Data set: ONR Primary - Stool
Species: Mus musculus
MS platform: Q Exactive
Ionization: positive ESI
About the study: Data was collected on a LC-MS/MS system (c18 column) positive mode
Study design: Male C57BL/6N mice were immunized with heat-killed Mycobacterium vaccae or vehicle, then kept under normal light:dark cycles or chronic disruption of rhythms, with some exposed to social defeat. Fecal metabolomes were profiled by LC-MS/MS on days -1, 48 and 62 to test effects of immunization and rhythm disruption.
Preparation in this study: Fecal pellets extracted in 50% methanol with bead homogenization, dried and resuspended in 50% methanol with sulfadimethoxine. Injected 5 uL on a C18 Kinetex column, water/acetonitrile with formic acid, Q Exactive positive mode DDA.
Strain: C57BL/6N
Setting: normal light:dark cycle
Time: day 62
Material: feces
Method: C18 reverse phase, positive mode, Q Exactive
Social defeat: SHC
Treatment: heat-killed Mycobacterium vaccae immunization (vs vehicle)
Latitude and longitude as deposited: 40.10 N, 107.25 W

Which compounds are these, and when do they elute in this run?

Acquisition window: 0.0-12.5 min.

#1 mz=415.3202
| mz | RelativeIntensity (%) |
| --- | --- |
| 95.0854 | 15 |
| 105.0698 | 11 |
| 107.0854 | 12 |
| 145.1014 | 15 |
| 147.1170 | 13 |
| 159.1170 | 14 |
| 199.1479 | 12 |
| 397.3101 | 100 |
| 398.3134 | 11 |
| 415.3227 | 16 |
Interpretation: trihydroxycholestanoic acid, C27H46O5, [M+H-2H2O]+, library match (level 2). SMILES CC(CCCC(C)C1CCC2C3C(O)CC4CC(O)CCC4(C)C3CC(O)C12C)C(=O)O. Belongs to Lipids and lipid-like molecules / Steroids and steroid derivatives. Observed at 298 s.
Fragment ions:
- m/z 95.0854 C7H11+
- m/z 105.0698 C8H9+
- m/z 107.0854 C8H11+
- m/z 145.1014 C11H13+
- m/z 147.1170 C11H15+
- m/z 159.1170 C12H15+
- m/z 199.1479 C15H19+
- m/z 397.3101 C27H41O2+ loss of H2O
- m/z 415.3227 C27H43O3+ (precursor)

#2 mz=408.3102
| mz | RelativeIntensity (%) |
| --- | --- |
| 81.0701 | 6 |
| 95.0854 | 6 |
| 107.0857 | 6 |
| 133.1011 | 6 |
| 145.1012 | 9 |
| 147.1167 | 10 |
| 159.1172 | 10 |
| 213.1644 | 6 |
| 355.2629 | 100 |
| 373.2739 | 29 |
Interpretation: Composition C24H42NO4+; not identified further. Class: Steroids and steroid derivatives. Estimated probability 1.00. Observed at 256 s.
Possible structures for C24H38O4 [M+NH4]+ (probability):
- Apocholic acid, CC(CCC(=O)O)C1CCC2=C3CCC4CC(O)CCC4(C)C3CC(O)C21C 0.37
- 7alpha-hydroxy-3-oxo-5beta-cholan-24-oate, CC(CCC(=O)O)C1CCC2C3C(O)CC4CC(=O)CCC4(C)C3CCC12C 0.07
- other 0.56
Fragment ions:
- m/z 81.0701 C6H9+
- m/z 95.0854 C7H11+
- m/z 107.0857 C8H11+
- m/z 133.1011 C10H13+
- m/z 145.1012 C11H13+
- m/z 147.1167 C11H15+
- m/z 159.1172 C12H15+
- m/z 213.1644 C16H21+
- m/z 355.2629 C24H35O2+ loss of 2 H2O + NH3
- m/z 373.2739 C24H37O3+ loss of H2O + NH3

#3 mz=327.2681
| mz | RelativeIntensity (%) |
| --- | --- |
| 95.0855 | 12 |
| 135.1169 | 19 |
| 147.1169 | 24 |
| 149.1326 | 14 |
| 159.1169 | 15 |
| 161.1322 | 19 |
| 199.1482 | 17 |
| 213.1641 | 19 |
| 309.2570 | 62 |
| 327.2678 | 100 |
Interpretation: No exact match. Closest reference: Lithocholic acid, CC(CCC(=O)O)C1CCC2C3CCC4CC(O)CCC4(C)C3CCC12C ([M+H-2H2O]+ 341.2839), shifted by -14.0157 (-CH2). That gives C23H35O+. The formula is firmer than the structure. Observed at 271 s.
Fragment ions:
- m/z 95.0855 C7H11+
- m/z 135.1169 C10H15+
- m/z 147.1169 C11H15+
- m/z 149.1326 C11H17+
- m/z 159.1169 C12H15+
- m/z 161.1322 C12H17+
- m/z 199.1482 C15H19+
- m/z 213.1641 C16H21+
- m/z 309.2570 C23H33+ loss of H2O
- m/z 327.2678 C23H35O+ (precursor)

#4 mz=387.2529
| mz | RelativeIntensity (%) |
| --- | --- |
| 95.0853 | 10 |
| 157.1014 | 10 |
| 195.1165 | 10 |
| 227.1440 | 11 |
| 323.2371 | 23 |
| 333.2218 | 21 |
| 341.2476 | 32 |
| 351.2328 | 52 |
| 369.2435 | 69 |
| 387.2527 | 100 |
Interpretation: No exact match. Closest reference: Dehydrocholic acid, CC(CCC(=O)O)C1CCC2C3C(=O)CC4CC(=O)CCC4(C)C3CC(=O)C12C ([M+H-H2O]+ 385.2373), shifted by +2.0157 (+H2). Ion formula C24H35O4+. The formula is firmer than the structure. Observed at 228 s.
Fragment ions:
- m/z 95.0853 C7H11+
- m/z 157.1014 C12H13+
- m/z 195.1165 C15H15+
- m/z 227.1440 C16H19O+
- m/z 323.2371 C23H31O+ loss of CH2O2 + H2O
- m/z 333.2218 C24H29O+ loss of 3 H2O
- m/z 341.2476 C23H33O2+ loss of CH2O2
- m/z 351.2328 C24H31O2+ loss of 2 H2O
- m/z 369.2435 C24H33O3+ loss of H2O
- m/z 387.2527 C24H35O4+ (precursor)

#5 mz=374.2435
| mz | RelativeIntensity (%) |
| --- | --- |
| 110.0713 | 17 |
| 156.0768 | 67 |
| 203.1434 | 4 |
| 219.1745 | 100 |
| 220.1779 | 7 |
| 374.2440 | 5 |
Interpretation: Ion C21H32N3O3+, likely [M+H]+ of C21H31N3O3; structure open. Class: Carboxylic acids and derivatives. Estimated probability 0.98. Observed at 223 s.
Possible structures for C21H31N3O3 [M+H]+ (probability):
- CC(C)(C)c1cc(CNC(Cc2cnc[nH]2)C(=O)O)cc(C(C)(C)C)c1O (in silico) 0.20
- other 0.80
Fragment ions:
- m/z 110.0713 C5H8N3+
- m/z 156.0768 C6H10N3O2+
- m/z 219.1745 C15H23O+
- m/z 374.2440 C21H32N3O3+ (precursor)

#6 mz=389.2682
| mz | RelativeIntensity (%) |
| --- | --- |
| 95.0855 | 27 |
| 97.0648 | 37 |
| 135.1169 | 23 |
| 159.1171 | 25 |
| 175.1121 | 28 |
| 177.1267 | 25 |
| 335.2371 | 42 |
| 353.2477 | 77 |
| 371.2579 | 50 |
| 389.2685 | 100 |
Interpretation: Composition C24H37O4+; not identified further. Class: Steroids and steroid derivatives. Estimated probability 1.00. Observed at 289 s.
Fragment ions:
- m/z 95.0855 C7H11+
- m/z 97.0648 C6H9O+
- m/z 135.1169 C10H15+
- m/z 159.1171 C12H15+
- m/z 175.1121 C12H15O+
- m/z 177.1267 C12H17O+
- m/z 335.2371 C24H31O+ loss of 3 H2O
- m/z 353.2477 C24H33O2+ loss of 2 H2O
- m/z 371.2579 C24H35O3+ loss of H2O
- m/z 389.2685 C24H37O4+ (precursor)

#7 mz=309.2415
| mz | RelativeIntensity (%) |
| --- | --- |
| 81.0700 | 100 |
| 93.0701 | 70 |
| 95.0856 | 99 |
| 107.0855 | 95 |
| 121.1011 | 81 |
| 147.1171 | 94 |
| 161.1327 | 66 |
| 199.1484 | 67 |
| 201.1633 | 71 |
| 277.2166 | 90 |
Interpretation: Composition C19H33O3+; not identified further. Estimated probability 0.92. Observed at 305 s.
Fragment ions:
- m/z 81.0700 C6H9+
- m/z 93.0701 C7H9+
- m/z 95.0856 C7H11+
- m/z 107.0855 C8H11+
- m/z 121.1011 C9H13+
- m/z 147.1171 C11H15+
- m/z 161.1327 C12H17+
- m/z 277.2166 C18H29O2+ loss of CH4O

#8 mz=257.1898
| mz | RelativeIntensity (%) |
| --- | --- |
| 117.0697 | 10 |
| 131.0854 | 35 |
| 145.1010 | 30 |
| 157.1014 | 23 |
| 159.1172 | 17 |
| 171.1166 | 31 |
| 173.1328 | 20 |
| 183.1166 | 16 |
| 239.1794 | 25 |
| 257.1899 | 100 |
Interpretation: Composition C18H25O+; not identified further. Estimated probability 1.00. Observed at 297 s.
Fragment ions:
- m/z 117.0697 C9H9+
- m/z 131.0854 C10H11+
- m/z 145.1010 C11H13+
- m/z 157.1014 C12H13+
- m/z 159.1172 C12H15+ loss of C6H10O
- m/z 171.1166 C13H15+ loss of C5H10O
- m/z 173.1328 C13H17+ loss of C5H8O
- m/z 183.1166 C14H15+ loss of C4H10O
- m/z 239.1794 C18H23+ loss of H2O
- m/z 257.1899 C18H25O+ (precursor)

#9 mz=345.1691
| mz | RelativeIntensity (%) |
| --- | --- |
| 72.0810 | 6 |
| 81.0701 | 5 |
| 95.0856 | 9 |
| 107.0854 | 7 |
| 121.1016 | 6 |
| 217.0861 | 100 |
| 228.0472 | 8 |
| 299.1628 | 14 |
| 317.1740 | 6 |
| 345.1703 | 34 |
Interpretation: Composition C20H25O5+; not identified further. Estimated probability 1.00. Observed at 277 s.
Fragment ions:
- m/z 81.0701 C6H9+
- m/z 95.0856 C7H11+
- m/z 107.0854 C8H11+
- m/z 121.1016 C9H13+
- m/z 217.0861 C13H13O3+
- m/z 317.1740 C19H25O4+ loss of CO
- m/z 345.1703 C20H25O5+ (precursor)

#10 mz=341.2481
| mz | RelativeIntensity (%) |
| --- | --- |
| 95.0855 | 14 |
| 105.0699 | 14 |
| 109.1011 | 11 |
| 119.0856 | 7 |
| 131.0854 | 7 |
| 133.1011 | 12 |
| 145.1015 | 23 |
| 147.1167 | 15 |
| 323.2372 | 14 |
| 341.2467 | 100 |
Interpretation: Ion C23H33O2+, likely [M+H-2H2O]+ of C23H36O4; structure open. Class: Steroids and steroid derivatives. Estimated probability 0.83. Observed at 289 s.
Fragment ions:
- m/z 95.0855 C7H11+
- m/z 105.0699 C8H9+
- m/z 109.1011 C8H13+
- m/z 119.0856 C9H11+
- m/z 131.0854 C10H11+
- m/z 133.1011 C10H13+
- m/z 145.1015 C11H13+
- m/z 147.1167 C11H15+
- m/z 323.2372 C23H31O+ loss of H2O
- m/z 341.2467 C23H33O2+ (precursor)

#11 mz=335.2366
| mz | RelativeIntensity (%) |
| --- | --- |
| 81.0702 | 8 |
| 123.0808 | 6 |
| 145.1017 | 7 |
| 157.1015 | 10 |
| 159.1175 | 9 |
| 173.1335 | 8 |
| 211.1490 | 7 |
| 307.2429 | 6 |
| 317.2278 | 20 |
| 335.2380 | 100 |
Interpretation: Composition C24H31O+; not identified further. Estimated probability 0.98. Observed at 294 s.
Fragment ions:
- m/z 81.0702 C6H9+
- m/z 123.0808 C8H11O+
- m/z 145.1017 C11H13+
- m/z 157.1015 C12H13+
- m/z 159.1175 C12H15+
- m/z 211.1490 C16H19+
- m/z 307.2429 C23H31+ loss of CO
- m/z 317.2278 C24H29+ loss of H2O
- m/z 335.2380 C24H31O+ (precursor)

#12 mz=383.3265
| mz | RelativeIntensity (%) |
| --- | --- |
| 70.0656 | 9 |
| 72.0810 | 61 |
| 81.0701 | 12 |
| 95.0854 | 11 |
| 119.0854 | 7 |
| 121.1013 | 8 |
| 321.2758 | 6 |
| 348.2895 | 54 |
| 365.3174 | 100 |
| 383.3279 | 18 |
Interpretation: Ion C22H43N2O3+, likely [M+H]+ of C22H42N2O3; structure open. Estimated probability 0.96. Observed at 278 s.
Fragment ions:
- m/z 70.0656 C4H8N+
- m/z 72.0810 C4H10N+
- m/z 81.0701 C6H9+
- m/z 95.0854 C7H11+
- m/z 119.0854 C9H11+
- m/z 121.1013 C9H13+
- m/z 348.2895 C22H38NO2+ loss of H2O + NH3
- m/z 365.3174 C22H41N2O2+ loss of H2O
- m/z 383.3279 C22H43N2O3+ (precursor)

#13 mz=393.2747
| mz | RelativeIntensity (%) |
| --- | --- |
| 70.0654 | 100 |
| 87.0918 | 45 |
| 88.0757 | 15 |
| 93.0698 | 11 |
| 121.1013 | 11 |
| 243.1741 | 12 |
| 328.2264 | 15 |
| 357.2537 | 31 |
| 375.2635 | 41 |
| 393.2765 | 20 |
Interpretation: Ion C22H37N2O4+, likely [M+H]+ of C22H36N2O4; structure open. Estimated probability 0.85. Observed at 251 s.
Fragment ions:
- m/z 70.0654 C4H8N+
- m/z 87.0918 C4H11N2+
- m/z 88.0757 C4H10NO+
- m/z 93.0698 C7H9+
- m/z 121.1013 C9H13+
- m/z 243.1741 C17H23O+
- m/z 328.2264 C21H30NO2+ loss of CH7NO2
- m/z 357.2537 C22H33N2O2+ loss of 2 H2O
- m/z 375.2635 C22H35N2O3+ loss of H2O
- m/z 393.2765 C22H37N2O4+ (precursor)

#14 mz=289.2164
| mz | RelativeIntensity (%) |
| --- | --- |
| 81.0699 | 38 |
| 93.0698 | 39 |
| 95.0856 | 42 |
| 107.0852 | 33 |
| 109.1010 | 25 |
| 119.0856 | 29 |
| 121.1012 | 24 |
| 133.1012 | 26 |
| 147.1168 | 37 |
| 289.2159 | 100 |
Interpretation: Composition C19H29O2+; not identified further. Estimated probability 1.00. Observed at 271 s.
Fragment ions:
- m/z 81.0699 C6H9+
- m/z 93.0698 C7H9+
- m/z 95.0856 C7H11+
- m/z 107.0852 C8H11+
- m/z 109.1010 C8H13+
- m/z 119.0856 C9H11+
- m/z 121.1012 C9H13+
- m/z 133.1012 C10H13+
- m/z 147.1168 C11H15+
- m/z 289.2159 C19H29O2+ (precursor)

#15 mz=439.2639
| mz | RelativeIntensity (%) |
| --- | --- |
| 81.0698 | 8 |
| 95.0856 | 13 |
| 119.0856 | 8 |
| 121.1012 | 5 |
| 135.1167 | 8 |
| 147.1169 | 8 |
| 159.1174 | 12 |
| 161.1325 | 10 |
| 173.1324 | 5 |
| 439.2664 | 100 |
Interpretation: Level 3: related to the [M+Na]+ ion of Grayanotoxin I, CC(=O)OC1C2CCC3C(C)(O)C4CC(O)C(C)(C)C4(O)C(O)CC13CC2(C)O, with +H4 (+4.0313 Da). Ion C22H40NaO7+, neutral C22H40O7. The link is tentative. Observed at 283 s.
Fragment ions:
- m/z 81.0698 C6H9+
- m/z 95.0856 C7H11+
- m/z 119.0856 C9H11+
- m/z 121.1012 C9H13+
- m/z 135.1167 C10H15+
- m/z 147.1169 C11H15+
- m/z 159.1174 C12H15+
- m/z 161.1325 C12H17+
- m/z 173.1324 C13H17+
- m/z 439.2664 C22H40NaO7+ (precursor)

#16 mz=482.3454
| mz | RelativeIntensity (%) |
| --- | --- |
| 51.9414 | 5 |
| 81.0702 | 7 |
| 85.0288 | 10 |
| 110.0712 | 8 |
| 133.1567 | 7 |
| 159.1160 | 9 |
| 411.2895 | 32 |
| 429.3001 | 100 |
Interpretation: Ion C27H48NO6+, likely [M+NH4]+ of C27H44O6; structure open. Class: Steroids and steroid derivatives. Estimated probability 0.93. Observed at 259 s.
Possible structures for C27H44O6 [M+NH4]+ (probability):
- Ecdysone, CC(C(O)CCC(C)(C)O)C1CCC2(O)C3=CC(=O)C4CC(O)C(O)CC4(C)C3CCC12C 0.13
- CC(=CCCC(C)C1CCC2C3C(O)C(O)C4CC(O)CCC4(C)C3CC(O)C12C)C(=O)O 0.04
- CC(CCCC(C)C1CCC2C3C(CCC12C)C1(C)CCC(O)(O)CC1=CC3(O)O)C(=O)O 0.03
- other 0.80
Fragment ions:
- m/z 81.0702 C6H9+
- m/z 85.0288 C4H5O2+
- m/z 159.1160 C12H15+
- m/z 411.2895 C27H39O3+ loss of H9NO3
- m/z 429.3001 C27H41O4+ loss of 2 H2O + NH3

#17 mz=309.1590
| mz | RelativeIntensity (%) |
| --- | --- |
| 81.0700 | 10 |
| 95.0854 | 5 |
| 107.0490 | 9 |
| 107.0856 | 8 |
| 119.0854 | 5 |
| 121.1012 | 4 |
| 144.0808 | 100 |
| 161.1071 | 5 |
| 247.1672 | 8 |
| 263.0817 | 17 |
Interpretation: Ion C19H21N2O2+, likely [M+H]+ of C19H20N2O2; structure open. Class: Indoles and derivatives. Estimated probability 0.93. Observed at 252 s.
Possible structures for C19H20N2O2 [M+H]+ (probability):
- 3-(4-hydroxyphenyl)-N-[2-(1H-indol-3-yl)ethyl]propanamide, O=C(CCc1ccc(O)cc1)NCCc1c[nH]c2ccccc12 (in silico) 0.17
- other 0.83
Fragment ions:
- m/z 81.0700 C6H9+
- m/z 95.0854 C7H11+
- m/z 107.0490 C7H7O+
- m/z 107.0856 C8H11+
- m/z 119.0854 C9H11+
- m/z 121.1012 C9H13+
- m/z 144.0808 C10H10N+
- m/z 161.1071 C10H13N2+

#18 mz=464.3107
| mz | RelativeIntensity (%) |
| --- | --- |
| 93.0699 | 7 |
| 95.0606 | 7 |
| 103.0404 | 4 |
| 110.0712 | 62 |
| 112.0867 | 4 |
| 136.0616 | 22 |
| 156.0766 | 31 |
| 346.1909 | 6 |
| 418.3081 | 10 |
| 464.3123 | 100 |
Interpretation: Composition C25H42N3O5+; not identified further. Class: Carboxylic acids and derivatives. Estimated probability 0.98. Observed at 262 s.
Fragment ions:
- m/z 93.0699 C7H9+
- m/z 95.0606 C5H7N2+
- m/z 110.0712 C5H8N3+
- m/z 112.0867 C5H10N3+
- m/z 156.0766 C6H10N3O2+
- m/z 418.3081 C24H40N3O3+ loss of CH2O2
- m/z 464.3123 C25H42N3O5+ (precursor)

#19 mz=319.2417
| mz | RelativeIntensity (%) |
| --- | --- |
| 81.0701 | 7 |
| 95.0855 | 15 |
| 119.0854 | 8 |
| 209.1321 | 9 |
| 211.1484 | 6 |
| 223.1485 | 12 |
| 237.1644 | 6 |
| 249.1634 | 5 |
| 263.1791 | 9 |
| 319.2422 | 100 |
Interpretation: Composition C24H31+; not identified further. Estimated probability 0.90. Observed at 306 s.
Fragment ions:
- m/z 81.0701 C6H9+
- m/z 95.0855 C7H11+
- m/z 119.0854 C9H11+
- m/z 209.1321 C16H17+
- m/z 211.1484 C16H19+
- m/z 223.1485 C17H19+ loss of C7H12
- m/z 237.1644 C18H21+ loss of C6H10
- m/z 249.1634 C19H21+ loss of C5H10
- m/z 263.1791 C20H23+ loss of C4H8
- m/z 319.2422 C24H31+ (precursor)

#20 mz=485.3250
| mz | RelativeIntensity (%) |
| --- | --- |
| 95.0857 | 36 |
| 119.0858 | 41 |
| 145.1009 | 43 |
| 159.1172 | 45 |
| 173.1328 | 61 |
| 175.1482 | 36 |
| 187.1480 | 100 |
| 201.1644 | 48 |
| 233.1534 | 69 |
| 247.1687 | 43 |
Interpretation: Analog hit: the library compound | C=C(C)C1CCC2(C(=O)O)CCC3(C)C(CCC4C5(C)CCC(=O)C(C)(C)C5C(O)CC43C)C12 | [M+H]+ | delta +13.9793 | +O -H2. Ion C30H45O5+, neutral C30H44O5. Treat the relationship as a lead only. Observed at 297 s.
Fragment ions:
- m/z 95.0857 C7H11+
- m/z 119.0858 C9H11+
- m/z 145.1009 C11H13+
- m/z 159.1172 C12H15+
- m/z 173.1328 C13H17+
- m/z 175.1482 C13H19+
- m/z 187.1480 C14H19+
- m/z 201.1644 C15H21+
- m/z 233.1534 C15H21O2+

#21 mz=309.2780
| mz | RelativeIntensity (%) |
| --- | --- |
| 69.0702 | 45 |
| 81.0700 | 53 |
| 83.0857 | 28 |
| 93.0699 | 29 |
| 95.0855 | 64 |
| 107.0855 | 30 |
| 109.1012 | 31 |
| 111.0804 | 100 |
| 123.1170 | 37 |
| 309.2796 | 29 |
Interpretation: Composition C20H37O2+; not identified further. Estimated probability 1.00. Observed at 284 s.
Fragment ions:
- m/z 69.0702 C5H9+
- m/z 81.0700 C6H9+
- m/z 83.0857 C6H11+
- m/z 93.0699 C7H9+
- m/z 95.0855 C7H11+
- m/z 107.0855 C8H11+
- m/z 109.1012 C8H13+
- m/z 111.0804 C7H11O+
- m/z 123.1170 C9H15+
- m/z 309.2796 C20H37O2+ (precursor)

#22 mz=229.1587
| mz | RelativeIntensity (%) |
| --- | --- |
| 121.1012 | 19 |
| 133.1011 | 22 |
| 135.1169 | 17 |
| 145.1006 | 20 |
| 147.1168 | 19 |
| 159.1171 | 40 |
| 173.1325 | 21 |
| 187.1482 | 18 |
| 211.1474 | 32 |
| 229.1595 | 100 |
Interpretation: Composition C16H21O+; not identified further. Estimated probability 0.99. Observed at 307 s.
Fragment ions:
- m/z 121.1012 C9H13+
- m/z 133.1011 C10H13+ loss of C6H8O
- m/z 135.1169 C10H15+ loss of C6H6O
- m/z 145.1006 C11H13+ loss of C5H8O
- m/z 147.1168 C11H15+ loss of C5H6O
- m/z 159.1171 C12H15+ loss of C4H6O
- m/z 173.1325 C13H17+ loss of C3H4O
- m/z 187.1482 C14H19+ loss of C2H2O
- m/z 211.1474 C16H19+ loss of H2O
- m/z 229.1595 C16H21O+ (precursor)

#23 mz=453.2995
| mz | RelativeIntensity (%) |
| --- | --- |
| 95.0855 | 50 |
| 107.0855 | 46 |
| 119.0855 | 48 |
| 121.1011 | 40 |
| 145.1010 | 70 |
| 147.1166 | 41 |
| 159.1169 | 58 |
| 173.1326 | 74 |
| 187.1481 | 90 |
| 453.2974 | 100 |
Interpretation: Composition C29H41O4+; not identified further. Estimated probability 1.00. Observed at 300 s.
Fragment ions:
- m/z 95.0855 C7H11+
- m/z 107.0855 C8H11+
- m/z 119.0855 C9H11+
- m/z 121.1011 C9H13+
- m/z 145.1010 C11H13+
- m/z 147.1166 C11H15+
- m/z 159.1169 C12H15+
- m/z 173.1326 C13H17+
- m/z 187.1481 C14H19+
- m/z 453.2974 C29H41O4+ (precursor)

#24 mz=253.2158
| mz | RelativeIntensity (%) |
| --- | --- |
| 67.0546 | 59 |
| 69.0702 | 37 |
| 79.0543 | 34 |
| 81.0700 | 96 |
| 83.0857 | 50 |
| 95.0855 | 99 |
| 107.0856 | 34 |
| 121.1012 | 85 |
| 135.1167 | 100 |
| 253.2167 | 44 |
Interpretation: Composition C16H29O2+; not identified further. Estimated probability 1.00. Observed at 273 s.
Fragment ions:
- m/z 67.0546 C5H7+
- m/z 69.0702 C5H9+
- m/z 79.0543 C6H7+
- m/z 81.0700 C6H9+
- m/z 83.0857 C6H11+
- m/z 95.0855 C7H11+
- m/z 107.0856 C8H11+
- m/z 121.1012 C9H13+
- m/z 135.1167 C10H15+
- m/z 253.2167 C16H29O2+ (precursor)

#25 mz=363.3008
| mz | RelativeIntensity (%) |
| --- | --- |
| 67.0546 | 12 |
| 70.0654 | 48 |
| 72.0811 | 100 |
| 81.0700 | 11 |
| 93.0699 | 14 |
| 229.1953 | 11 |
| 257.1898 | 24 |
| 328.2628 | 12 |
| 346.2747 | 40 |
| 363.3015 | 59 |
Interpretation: Tentative composition C22H39N2O2+. Estimated probability 0.89. Observed at 285 s.
Fragment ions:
- m/z 67.0546 C5H7+
- m/z 70.0654 C4H8N+
- m/z 72.0811 C4H10N+
- m/z 81.0700 C6H9+
- m/z 93.0699 C7H9+
- m/z 229.1953 C17H25+
- m/z 328.2628 C22H34NO+ loss of H2O + NH3
- m/z 346.2747 C22H36NO2+ loss of NH3
- m/z 363.3015 C22H39N2O2+ (precursor)

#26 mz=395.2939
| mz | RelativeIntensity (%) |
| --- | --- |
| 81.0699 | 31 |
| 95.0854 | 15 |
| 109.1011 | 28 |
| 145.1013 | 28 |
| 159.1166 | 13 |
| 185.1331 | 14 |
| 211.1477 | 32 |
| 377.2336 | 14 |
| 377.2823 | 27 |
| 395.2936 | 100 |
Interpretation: Composition C27H39O2+; not identified further. Class: Steroids and steroid derivatives. Estimated probability 1.00. Observed at 288 s.
Fragment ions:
- m/z 81.0699 C6H9+
- m/z 95.0854 C7H11+
- m/z 109.1011 C8H13+
- m/z 145.1013 C11H13+
- m/z 159.1166 C12H15+
- m/z 185.1331 C14H17+
- m/z 211.1477 C16H19+
- m/z 377.2823 C27H37O+ loss of H2O
- m/z 395.2936 C27H39O2+ (precursor)

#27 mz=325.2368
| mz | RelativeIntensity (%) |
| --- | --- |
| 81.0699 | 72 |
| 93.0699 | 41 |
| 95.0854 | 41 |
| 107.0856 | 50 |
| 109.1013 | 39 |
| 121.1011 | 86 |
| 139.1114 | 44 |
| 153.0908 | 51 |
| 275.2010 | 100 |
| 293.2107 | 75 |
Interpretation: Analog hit: FA 18:2;O3 | [M+H-H2O]+ | delta +14.0157 | +CH2. That gives C19H33O4+. The formula is firmer than the structure. Observed at 296 s.
Fragment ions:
- m/z 81.0699 C6H9+
- m/z 93.0699 C7H9+
- m/z 95.0854 C7H11+
- m/z 107.0856 C8H11+
- m/z 109.1013 C8H13+
- m/z 121.1011 C9H13+
- m/z 139.1114 C9H15O+
- m/z 275.2010 C18H27O2+ loss of CH6O2
- m/z 293.2107 C18H29O3+ loss of CH4O

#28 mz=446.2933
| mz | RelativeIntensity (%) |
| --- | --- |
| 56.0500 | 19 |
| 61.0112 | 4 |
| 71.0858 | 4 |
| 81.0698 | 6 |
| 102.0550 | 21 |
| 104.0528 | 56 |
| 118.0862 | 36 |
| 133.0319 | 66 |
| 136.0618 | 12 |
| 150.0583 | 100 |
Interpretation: Ion C23H44NO5S+, likely [M+H]+ of C23H43NO5S; structure open. Class: Carboxylic acids and derivatives. Estimated probability 0.92. Observed at 236 s.
Fragment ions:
- m/z 56.0500 C3H6N+
- m/z 61.0112 C2H5S+
- m/z 71.0858 C5H11+
- m/z 81.0698 C6H9+
- m/z 102.0550 C4H8NO2+
- m/z 104.0528 C4H10NS+
- m/z 118.0862 C5H12NO2+
- m/z 133.0319 C5H9O2S+
- m/z 150.0583 C5H12NO2S+

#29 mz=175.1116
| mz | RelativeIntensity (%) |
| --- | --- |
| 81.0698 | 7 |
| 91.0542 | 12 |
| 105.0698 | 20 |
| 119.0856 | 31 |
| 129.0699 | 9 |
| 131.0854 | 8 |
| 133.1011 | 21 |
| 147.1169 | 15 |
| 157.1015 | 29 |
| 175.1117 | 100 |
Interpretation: Composition C12H15O+; not identified further. Estimated probability 1.00. Observed at 244 s.
Fragment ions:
- m/z 81.0698 C6H9+ loss of C6H6O
- m/z 91.0542 C7H7+ loss of C5H8O
- m/z 105.0698 C8H9+ loss of C4H6O
- m/z 119.0856 C9H11+ loss of C3H4O
- m/z 129.0699 C10H9+ loss of C2H6O
- m/z 131.0854 C10H11+ loss of C2H4O
- m/z 133.1011 C10H13+ loss of C2H2O
- m/z 147.1169 C11H15+ loss of CO
- m/z 157.1015 C12H13+ loss of H2O
- m/z 175.1117 C12H15O+ (precursor)

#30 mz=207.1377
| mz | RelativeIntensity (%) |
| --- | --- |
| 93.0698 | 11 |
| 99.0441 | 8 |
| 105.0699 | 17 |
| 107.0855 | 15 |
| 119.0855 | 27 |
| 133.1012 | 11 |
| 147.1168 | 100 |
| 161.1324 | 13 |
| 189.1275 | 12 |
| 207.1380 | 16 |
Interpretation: Composition C13H19O2+; not identified further. Estimated probability 1.00. Observed at 270 s.
Fragment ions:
- m/z 93.0698 C7H9+
- m/z 99.0441 C5H7O2+
- m/z 105.0699 C8H9+
- m/z 107.0855 C8H11+
- m/z 119.0855 C9H11+ loss of C4H8O2
- m/z 133.1012 C10H13+ loss of C3H6O2
- m/z 147.1168 C11H15+ loss of C2H4O2
- m/z 161.1324 C12H17+ loss of CH2O2
- m/z 189.1275 C13H17O+ loss of H2O
- m/z 207.1380 C13H19O2+ (precursor)

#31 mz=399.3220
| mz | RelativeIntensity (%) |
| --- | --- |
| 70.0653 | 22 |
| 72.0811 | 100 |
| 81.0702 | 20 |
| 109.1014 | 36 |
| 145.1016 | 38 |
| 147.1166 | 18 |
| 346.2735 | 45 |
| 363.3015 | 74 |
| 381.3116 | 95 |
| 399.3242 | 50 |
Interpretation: Ion C22H43N2O4+, likely [M+H]+ of C22H42N2O4; structure open. Estimated probability 0.79. Observed at 247 s.
Fragment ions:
- m/z 70.0653 C4H8N+
- m/z 72.0811 C4H10N+
- m/z 81.0702 C6H9+
- m/z 109.1014 C8H13+
- m/z 145.1016 C11H13+
- m/z 147.1166 C11H15+
- m/z 346.2735 C22H36NO2+ loss of 2 H2O + NH3
- m/z 363.3015 C22H39N2O2+ loss of 2 H2O
- m/z 381.3116 C22H41N2O3+ loss of H2O
- m/z 399.3242 C22H43N2O4+ (precursor)

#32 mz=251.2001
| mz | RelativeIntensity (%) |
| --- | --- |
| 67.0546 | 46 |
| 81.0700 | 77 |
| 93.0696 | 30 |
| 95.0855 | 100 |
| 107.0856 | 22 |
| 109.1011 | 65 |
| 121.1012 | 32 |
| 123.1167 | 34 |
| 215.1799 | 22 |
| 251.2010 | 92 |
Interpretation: Composition C16H27O2+; not identified further. Class: Fatty Acyls. Estimated probability 1.00. Observed at 282 s.
Fragment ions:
- m/z 67.0546 C5H7+
- m/z 81.0700 C6H9+
- m/z 93.0696 C7H9+
- m/z 95.0855 C7H11+
- m/z 107.0856 C8H11+
- m/z 109.1011 C8H13+
- m/z 121.1012 C9H13+
- m/z 123.1167 C9H15+
- m/z 215.1799 C16H23+ loss of 2 H2O
- m/z 251.2010 C16H27O2+ (precursor)

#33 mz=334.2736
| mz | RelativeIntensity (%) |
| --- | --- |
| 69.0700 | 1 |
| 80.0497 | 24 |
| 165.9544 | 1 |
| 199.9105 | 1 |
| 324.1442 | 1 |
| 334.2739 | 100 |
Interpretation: Composition C21H36NO2+; not identified further. Estimated probability 0.99. Observed at 301 s.
Fragment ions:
- m/z 69.0700 C5H9+
- m/z 80.0497 C5H6N+
- m/z 334.2739 C21H36NO2+ (precursor)

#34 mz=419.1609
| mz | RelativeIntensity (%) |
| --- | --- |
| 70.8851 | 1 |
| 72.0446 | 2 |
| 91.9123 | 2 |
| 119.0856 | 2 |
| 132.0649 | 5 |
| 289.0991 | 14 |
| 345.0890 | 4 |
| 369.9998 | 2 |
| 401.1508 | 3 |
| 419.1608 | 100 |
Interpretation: Ion C19H28N2NaO5S+, likely [M+Na]+ of C19H28N2O5S; structure open. Estimated probability 0.90. Observed at 233 s.
Possible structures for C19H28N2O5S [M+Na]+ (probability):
- CC(C)(CO)C(O)C(=O)NCCC(=O)NCCSC(=O)Cc1ccccc1 (in silico) 0.21
- other 0.79
Fragment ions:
- m/z 72.0446 C3H6NO+
- m/z 119.0856 C9H11+
- m/z 132.0649 C5H10NO3+
- m/z 289.0991 C13H18N2NaO2S+
- m/z 345.0890 C15H18N2NaO4S+ loss of C4H10O
- m/z 401.1508 C19H26N2NaO4S+ loss of H2O
- m/z 419.1608 C19H28N2NaO5S+ (precursor)

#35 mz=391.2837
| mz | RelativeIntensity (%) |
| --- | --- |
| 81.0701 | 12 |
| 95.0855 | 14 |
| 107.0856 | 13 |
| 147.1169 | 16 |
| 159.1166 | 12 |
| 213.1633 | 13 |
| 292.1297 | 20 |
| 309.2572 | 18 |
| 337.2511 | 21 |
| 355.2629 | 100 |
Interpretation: Composition C24H39O4+; not identified further. Class: Steroids and steroid derivatives. Estimated probability 1.00. Observed at 254 s.
Fragment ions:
- m/z 81.0701 C6H9+
- m/z 95.0855 C7H11+
- m/z 107.0856 C8H11+
- m/z 147.1169 C11H15+
- m/z 159.1166 C12H15+
- m/z 213.1633 C16H21+
- m/z 309.2572 C23H33+ loss of CH6O4
- m/z 337.2511 C24H33O+ loss of 3 H2O
- m/z 355.2629 C24H35O2+ loss of 2 H2O

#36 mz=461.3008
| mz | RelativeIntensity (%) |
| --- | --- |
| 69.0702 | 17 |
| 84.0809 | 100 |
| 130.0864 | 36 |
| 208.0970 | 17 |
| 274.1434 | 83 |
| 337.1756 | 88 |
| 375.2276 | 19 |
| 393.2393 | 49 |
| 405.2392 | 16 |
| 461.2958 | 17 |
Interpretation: Ion C26H41N2O5+, likely [M+H]+ of C26H40N2O5; structure open. Estimated probability 0.89. Observed at 281 s.
Fragment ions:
- m/z 69.0702 C5H9+
- m/z 84.0809 C5H10N+
- m/z 130.0864 C6H12NO2+
- m/z 208.0970 C11H14NO3+
- m/z 274.1434 C16H20NO3+
- m/z 337.1756 C17H25N2O5+
- m/z 375.2276 C21H31N2O4+ loss of C5H10O
- m/z 393.2393 C21H33N2O5+ loss of C5H8
- m/z 405.2392 C22H33N2O5+ loss of C4H8
- m/z 461.2958 C26H41N2O5+ (precursor)

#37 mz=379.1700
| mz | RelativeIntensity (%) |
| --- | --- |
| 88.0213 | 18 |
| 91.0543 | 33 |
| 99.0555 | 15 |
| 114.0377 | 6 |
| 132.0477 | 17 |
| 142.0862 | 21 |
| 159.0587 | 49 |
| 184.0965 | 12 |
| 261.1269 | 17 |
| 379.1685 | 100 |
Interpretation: Composition C19H27N2O4S+; not identified further. Estimated probability 0.91. Observed at 232 s.
Possible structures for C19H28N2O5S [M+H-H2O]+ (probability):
- CC(C)(CO)C(O)C(=O)NCCC(=O)NCCSC(=O)Cc1ccccc1 (in silico) 0.13
- other 0.87
Fragment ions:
- m/z 88.0213 C3H6NS+
- m/z 91.0543 C7H7+
- m/z 99.0555 C4H7N2O+
- m/z 114.0377 C5H8NS+
- m/z 132.0477 C5H10NOS+
- m/z 142.0862 C7H12NO2+
- m/z 159.0587 C6H11N2OS+
- m/z 184.0965 C9H14NO3+
- m/z 261.1269 C11H21N2O3S+
- m/z 379.1685 C19H27N2O4S+ (precursor)
